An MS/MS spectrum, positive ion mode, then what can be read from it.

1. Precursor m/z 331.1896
81.070 : 12 [C6H9+]
93.070 : 8 [C7H9+]
95.085 : 11 [C7H11+]
105.070 : 8 [C8H9+]
107.085 : 13 [C8H11+]
109.064 : 7 [C7H9O+]
109.101 : 9 [C8H13+]
119.086 : 14 [C9H11+]
121.064 : 7 [C8H9O+]
121.101 : 8
123.080 : 7 [C8H11O+]
123.116 : 7 [C9H15+]
133.101 : 9
135.080 : 8 [C9H11O+]
145.101 : 9
157.101 : 9 [C12H13+]
159.116 : 8 [C12H15+]
171.117 : 7 [C13H15+]
187.112 : 8 [C13H15O+]
197.132 : 7 [C15H17+]
267.174 : 9 [C19H23O+ (loss of CH2O2 + H2O)]
271.169 : 8 [C18H23O2+ (loss of C2H4O2)]
285.184 : 12 [C19H25O2+ (loss of CH2O2)]
295.169 : 10 [C20H23O2+ (loss of 2 H2O)]
313.142 : 7
313.178 : 28 [C20H25O3+ (loss of H2O)]
313.215 : 9
331.188 : 100 [C20H27O4+ precursor]
Annotation: Composition C20H27O4+; not identified further. Confidence 1.00. Elutes at 8.9 min.
